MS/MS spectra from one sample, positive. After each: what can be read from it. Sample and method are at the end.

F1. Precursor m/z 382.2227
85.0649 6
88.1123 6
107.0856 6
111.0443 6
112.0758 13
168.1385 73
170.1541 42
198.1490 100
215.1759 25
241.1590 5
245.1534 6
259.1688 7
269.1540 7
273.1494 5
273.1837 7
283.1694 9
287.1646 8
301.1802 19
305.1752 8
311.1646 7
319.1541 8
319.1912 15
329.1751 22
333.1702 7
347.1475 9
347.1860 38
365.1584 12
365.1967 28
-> Ion formula C20H32NO6+; adduct and structure open. Elutes at 7.8 min.
Peak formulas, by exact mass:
- 85.0649 = C5H9O+
- 107.0856 = C8H11+
- 111.0443 = C6H7O2+
- 168.1385 = C10H18NO+
- 170.1541 = C10H20NO+
- 198.1490 = C11H20NO2+
- 241.1590 = C17H21O+
- 245.1534 = C16H21O2+
- 259.1688 = C17H23O2+
- 269.1540 = C18H21O2+
- 273.1494 = C17H21O3+
- 283.1694 = C19H23O2+
- 287.1646 = C18H23O3+
- 301.1802 = C19H25O3+
- 305.1752 = C18H25O4+
- 311.1646 = C20H23O3+
- 319.1541 = C18H23O5+
- 319.1912 = C19H27O4+
- 329.1751 = C20H25O4+
- 333.1702 = C19H25O5+
- 347.1860 = C20H27O5+
- 365.1967 = C20H29O6+

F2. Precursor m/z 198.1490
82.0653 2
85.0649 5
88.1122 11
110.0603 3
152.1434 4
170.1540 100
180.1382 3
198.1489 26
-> Ion formula C11H20NO2+; adduct and structure open. May be an in-source fragment. Elutes at 7.6 min.
Peak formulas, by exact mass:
- 85.0649 = C5H9O+
- 88.1122 = C5H14N+
- 152.1434 = C10H18N+
- 170.1540 = C10H20NO+
- 198.1489 = C11H20NO2+ precursor

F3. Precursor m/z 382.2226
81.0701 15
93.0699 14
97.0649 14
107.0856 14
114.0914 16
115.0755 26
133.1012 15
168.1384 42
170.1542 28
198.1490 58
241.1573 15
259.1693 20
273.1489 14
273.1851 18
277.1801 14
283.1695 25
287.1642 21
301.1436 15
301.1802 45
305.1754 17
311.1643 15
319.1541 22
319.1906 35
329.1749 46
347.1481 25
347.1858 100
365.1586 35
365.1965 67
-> Ion formula C20H32NO6+; adduct and structure open. Elutes at 7.7 min.
Peak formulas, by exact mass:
- 81.0701 = C6H9+
- 93.0699 = C7H9+
- 97.0649 = C6H9O+
- 107.0856 = C8H11+
- 115.0755 = C6H11O2+
- 133.1012 = C10H13+
- 168.1384 = C10H18NO+
- 170.1542 = C10H20NO+
- 198.1490 = C11H20NO2+
- 259.1693 = C17H23O2+
- 273.1489 = C17H21O3+
- 273.1851 = C18H25O2+
- 277.1801 = C17H25O3+
- 283.1695 = C19H23O2+
- 287.1642 = C18H23O3+
- 301.1436 = C18H21O4+
- 301.1802 = C19H25O3+
- 305.1754 = C18H25O4+
- 311.1643 = C20H23O3+
- 319.1541 = C18H23O5+
- 319.1906 = C19H27O4+
- 329.1749 = C20H25O4+
- 347.1858 = C20H27O5+
- 365.1965 = C20H29O6+

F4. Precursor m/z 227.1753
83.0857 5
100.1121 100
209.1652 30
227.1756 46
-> Ion formula C12H23N2O2+; adduct and structure open. Elutes at 8.0 min.
Peak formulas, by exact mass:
- 83.0857 = C6H11+
- 100.1121 = C6H14N+
- 209.1652 = C12H21N2O+
- 227.1756 = C12H23N2O2+ precursor

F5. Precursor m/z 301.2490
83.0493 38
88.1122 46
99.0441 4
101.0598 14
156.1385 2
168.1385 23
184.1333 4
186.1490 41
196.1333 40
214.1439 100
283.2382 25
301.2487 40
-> C16H33N2O3+; most likely C16H32N2O3 as [M+H]+. No structure assigned. Elutes at 7.7 min.
Peak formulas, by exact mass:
- 83.0493 = C5H7O+
- 88.1122 = C5H14N+
- 101.0598 = C5H9O2+
- 168.1385 = C10H18NO+
- 184.1333 = C10H18NO2+
- 186.1490 = C10H20NO2+
- 214.1439 = C11H20NO3+
- 283.2382 = C16H31N2O2+
- 301.2487 = C16H33N2O3+ precursor

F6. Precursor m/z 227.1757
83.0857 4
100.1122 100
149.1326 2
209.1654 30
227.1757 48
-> Ion formula C12H23N2O2+; adduct and structure open. Elutes at 7.7 min.
Peak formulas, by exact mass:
- 83.0857 = C6H11+
- 100.1122 = C6H14N+
- 209.1654 = C12H21N2O+
- 227.1757 = C12H23N2O2+ precursor

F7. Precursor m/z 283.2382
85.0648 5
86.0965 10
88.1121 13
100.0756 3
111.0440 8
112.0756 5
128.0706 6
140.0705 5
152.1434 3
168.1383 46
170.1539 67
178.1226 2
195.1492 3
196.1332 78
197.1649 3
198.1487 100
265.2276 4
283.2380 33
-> Ion formula C16H31N2O2+; adduct and structure open. Elutes at 7.6 min.
Peak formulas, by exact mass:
- 85.0648 = C5H9O+
- 86.0965 = C5H12N+
- 88.1121 = C5H14N+
- 111.0440 = C6H7O2+
- 112.0756 = C6H10NO+
- 140.0705 = C7H10NO2+
- 168.1383 = C10H18NO+
- 170.1539 = C10H20NO+
- 196.1332 = C11H18NO2+
- 198.1487 = C11H20NO2+
- 265.2276 = C16H29N2O+
- 283.2380 = C16H31N2O2+ precursor

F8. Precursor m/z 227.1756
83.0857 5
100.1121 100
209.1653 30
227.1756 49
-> Ion formula C12H23N2O2+; adduct and structure open. Elutes at 7.8 min.
Peak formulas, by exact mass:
- 83.0857 = C6H11+
- 100.1121 = C6H14N+
- 209.1653 = C12H21N2O+
- 227.1756 = C12H23N2O2+ precursor

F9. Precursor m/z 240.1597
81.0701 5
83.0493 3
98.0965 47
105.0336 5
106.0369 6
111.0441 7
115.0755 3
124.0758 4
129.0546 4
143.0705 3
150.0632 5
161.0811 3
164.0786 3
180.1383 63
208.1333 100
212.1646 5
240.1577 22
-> Ion formula C13H22NO3+; adduct and structure open. Elutes at 7.8 min.
Peak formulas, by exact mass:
- 81.0701 = C6H9+
- 98.0965 = C6H12N+
- 105.0336 = C7H5O+
- 111.0441 = C6H7O2+
- 124.0758 = C7H10NO+
- 180.1383 = C11H18NO+
- 208.1333 = C12H18NO2+
- 212.1646 = C12H22NO2+
- 240.1577 = C13H22NO3+ precursor

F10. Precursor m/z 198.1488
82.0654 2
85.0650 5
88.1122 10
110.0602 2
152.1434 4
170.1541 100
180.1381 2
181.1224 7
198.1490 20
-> Ion formula C11H20NO2+; adduct and structure open. Elutes at 8.0 min.
Peak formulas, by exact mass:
- 85.0650 = C5H9O+
- 88.1122 = C5H14N+
- 152.1434 = C10H18N+
- 170.1541 = C10H20NO+
- 181.1224 = C11H17O2+
- 198.1490 = C11H20NO2+ precursor

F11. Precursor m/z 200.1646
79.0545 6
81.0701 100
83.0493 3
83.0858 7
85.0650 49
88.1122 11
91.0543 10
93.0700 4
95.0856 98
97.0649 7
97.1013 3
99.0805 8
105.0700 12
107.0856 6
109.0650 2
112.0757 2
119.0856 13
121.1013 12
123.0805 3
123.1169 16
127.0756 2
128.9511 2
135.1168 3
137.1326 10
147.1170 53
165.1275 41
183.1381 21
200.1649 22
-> Ion formula C11H22NO2+; adduct and structure open. Elutes at 7.8 min.
Peak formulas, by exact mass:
- 79.0545 = C6H7+
- 81.0701 = C6H9+
- 83.0858 = C6H11+
- 85.0650 = C5H9O+
- 88.1122 = C5H14N+
- 91.0543 = C7H7+
- 95.0856 = C7H11+
- 97.0649 = C6H9O+
- 99.0805 = C6H11O+
- 105.0700 = C8H9+
- 107.0856 = C8H11+
- 119.0856 = C9H11+
- 121.1013 = C9H13+
- 123.1169 = C9H15+
- 137.1326 = C10H17+
- 147.1170 = C11H15+
- 165.1275 = C11H17O+
- 183.1381 = C11H19O2+
- 200.1649 = C11H22NO2+ precursor

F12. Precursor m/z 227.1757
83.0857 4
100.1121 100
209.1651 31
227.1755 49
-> Ion formula C12H23N2O2+; adduct and structure open. Elutes at 7.6 min.
Peak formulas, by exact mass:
- 83.0857 = C6H11+
- 100.1121 = C6H14N+
- 209.1651 = C12H21N2O+
- 227.1755 = C12H23N2O2+ precursor

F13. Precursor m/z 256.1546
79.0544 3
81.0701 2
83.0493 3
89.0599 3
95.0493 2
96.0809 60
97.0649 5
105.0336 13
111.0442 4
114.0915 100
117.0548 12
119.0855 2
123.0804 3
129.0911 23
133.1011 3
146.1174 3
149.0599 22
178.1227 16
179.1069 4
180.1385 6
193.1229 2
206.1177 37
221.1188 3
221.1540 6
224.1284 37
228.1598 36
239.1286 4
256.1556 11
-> Ion formula C13H22NO4+; adduct and structure open. Elutes at 7.8 min.
Peak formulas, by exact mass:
- 96.0809 = C6H10N+
- 97.0649 = C6H9O+
- 105.0336 = C7H5O+
- 111.0442 = C6H7O2+
- 114.0915 = C6H12NO+
- 117.0548 = C5H9O3+
- 129.0911 = C7H13O2+
- 178.1227 = C11H16NO+
- 179.1069 = C11H15O2+
- 180.1385 = C11H18NO+
- 206.1177 = C12H16NO2+
- 224.1284 = C12H18NO3+
- 228.1598 = C12H22NO3+
- 239.1286 = C13H19O4+
- 256.1556 = C13H22NO4+ precursor

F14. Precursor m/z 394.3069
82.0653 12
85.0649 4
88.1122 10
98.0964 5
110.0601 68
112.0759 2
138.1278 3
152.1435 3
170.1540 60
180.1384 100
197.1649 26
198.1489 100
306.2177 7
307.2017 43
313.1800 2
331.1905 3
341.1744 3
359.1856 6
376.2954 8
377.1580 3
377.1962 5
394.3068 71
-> Ion formula C22H40N3O3+; adduct and structure open. Elutes at 7.8 min.
Peak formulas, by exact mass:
- 82.0653 = C5H8N+
- 85.0649 = C5H9O+
- 88.1122 = C5H14N+
- 98.0964 = C6H12N+
- 110.0601 = C6H8NO+
- 170.1540 = C10H20NO+
- 180.1384 = C11H18NO+
- 197.1649 = C11H21N2O+
- 198.1489 = C11H20NO2+
- 306.2177 = C17H28N3O2+
- 307.2017 = C17H27N2O3+
- 376.2954 = C22H38N3O2+
- 394.3068 = C22H40N3O3+ precursor

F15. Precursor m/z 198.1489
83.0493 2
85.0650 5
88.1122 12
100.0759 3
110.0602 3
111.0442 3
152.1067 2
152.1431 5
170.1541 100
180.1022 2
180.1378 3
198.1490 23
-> Ion formula C11H20NO2+; adduct and structure open. Elutes at 7.9 min.
Peak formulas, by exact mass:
- 85.0650 = C5H9O+
- 88.1122 = C5H14N+
- 152.1431 = C10H18N+
- 170.1541 = C10H20NO+
- 198.1490 = C11H20NO2+ precursor

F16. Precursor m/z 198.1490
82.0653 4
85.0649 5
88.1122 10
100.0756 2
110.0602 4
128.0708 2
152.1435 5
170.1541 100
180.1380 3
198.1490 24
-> Ion formula C11H20NO2+; adduct and structure open. May be an in-source fragment. Elutes at 7.7 min.
Peak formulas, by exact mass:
- 85.0649 = C5H9O+
- 88.1122 = C5H14N+
- 152.1435 = C10H18N+
- 170.1541 = C10H20NO+
- 198.1490 = C11H20NO2+ precursor

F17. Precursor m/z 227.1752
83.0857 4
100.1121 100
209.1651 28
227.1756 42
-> Ion formula C12H23N2O2+; adduct and structure open. Elutes at 7.9 min.
Peak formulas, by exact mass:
- 100.1121 = C6H14N+
- 209.1651 = C12H21N2O+
- 227.1756 = C12H23N2O2+ precursor

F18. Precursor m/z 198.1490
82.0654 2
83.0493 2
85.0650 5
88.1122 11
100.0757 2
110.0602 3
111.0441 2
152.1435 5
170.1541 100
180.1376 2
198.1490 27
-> Ion formula C11H20NO2+; adduct and structure open. May be an in-source fragment. Elutes at 7.8 min.
Peak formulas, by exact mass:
- 85.0650 = C5H9O+
- 88.1122 = C5H14N+
- 152.1435 = C10H18N+
- 170.1541 = C10H20NO+
- 198.1490 = C11H20NO2+ precursor

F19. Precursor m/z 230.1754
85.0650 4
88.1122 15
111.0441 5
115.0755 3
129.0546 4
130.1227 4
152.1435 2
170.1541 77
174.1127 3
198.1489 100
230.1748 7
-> C12H24NO3+; most likely C12H23NO3 as [M+H]+. No structure assigned. Class: Fatty Acyls. Elutes at 7.8 min.
Peak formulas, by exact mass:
- 85.0650 = C5H9O+
- 88.1122 = C5H14N+
- 111.0441 = C6H7O2+
- 170.1541 = C10H20NO+
- 198.1489 = C11H20NO2+
- 230.1748 = C12H24NO3+ precursor

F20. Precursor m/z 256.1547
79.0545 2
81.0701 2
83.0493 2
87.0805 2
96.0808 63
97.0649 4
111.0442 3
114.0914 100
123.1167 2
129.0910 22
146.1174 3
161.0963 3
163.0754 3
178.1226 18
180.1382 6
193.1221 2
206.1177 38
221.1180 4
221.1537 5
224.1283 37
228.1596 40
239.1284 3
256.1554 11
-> Ion formula C13H22NO4+; adduct and structure open. Class: Fatty Acyls. Elutes at 7.6 min.
Peak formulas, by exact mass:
- 96.0808 = C6H10N+
- 114.0914 = C6H12NO+
- 129.0910 = C7H13O2+
- 178.1226 = C11H16NO+
- 180.1382 = C11H18NO+
- 206.1177 = C12H16NO2+
- 224.1283 = C12H18NO3+
- 228.1596 = C12H22NO3+
- 256.1554 = C13H22NO4+ precursor

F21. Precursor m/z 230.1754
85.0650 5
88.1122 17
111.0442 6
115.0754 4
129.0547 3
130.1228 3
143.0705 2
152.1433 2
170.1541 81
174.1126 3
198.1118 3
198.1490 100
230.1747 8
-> C12H24NO3+; most likely C12H23NO3 as [M+H]+. No structure assigned. Class: Fatty Acyls. Elutes at 7.7 min.
Peak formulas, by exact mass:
- 85.0650 = C5H9O+
- 88.1122 = C5H14N+
- 111.0442 = C6H7O2+
- 170.1541 = C10H20NO+
- 198.1490 = C11H20NO2+
- 230.1747 = C12H24NO3+ precursor

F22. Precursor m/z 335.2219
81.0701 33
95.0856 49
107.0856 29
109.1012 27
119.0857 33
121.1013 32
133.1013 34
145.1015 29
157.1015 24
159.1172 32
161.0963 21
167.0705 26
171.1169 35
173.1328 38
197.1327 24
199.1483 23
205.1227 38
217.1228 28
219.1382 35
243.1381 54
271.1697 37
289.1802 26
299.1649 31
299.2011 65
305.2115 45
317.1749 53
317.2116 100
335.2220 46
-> Ion formula C20H31O4+; adduct and structure open. Elutes at 7.9 min.
Peak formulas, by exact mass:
- 81.0701 = C6H9+
- 95.0856 = C7H11+
- 107.0856 = C8H11+
- 109.1012 = C8H13+
- 119.0857 = C9H11+
- 121.1013 = C9H13+
- 133.1013 = C10H13+
- 145.1015 = C11H13+
- 157.1015 = C12H13+
- 159.1172 = C12H15+
- 161.0963 = C11H13O+
- 167.0705 = C9H11O3+
- 171.1169 = C13H15+
- 173.1328 = C13H17+
- 199.1483 = C15H19+
- 205.1227 = C13H17O2+
- 217.1228 = C14H17O2+
- 219.1382 = C14H19O2+
- 271.1697 = C18H23O2+
- 289.1802 = C18H25O3+
- 299.2011 = C20H27O2+
- 305.2115 = C19H29O3+
- 317.2116 = C20H29O3+
- 335.2220 = C20H31O4+ precursor

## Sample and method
Source given for the study: environmental samples
Acquired on: Q Exactive
Study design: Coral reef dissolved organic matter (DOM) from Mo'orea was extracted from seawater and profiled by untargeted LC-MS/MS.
Setting: coral reef, Mo'orea
Method: Q Exactive LC-MS/MS, PPL extract
Material: seawater DOM (PPL extract)
Dataset: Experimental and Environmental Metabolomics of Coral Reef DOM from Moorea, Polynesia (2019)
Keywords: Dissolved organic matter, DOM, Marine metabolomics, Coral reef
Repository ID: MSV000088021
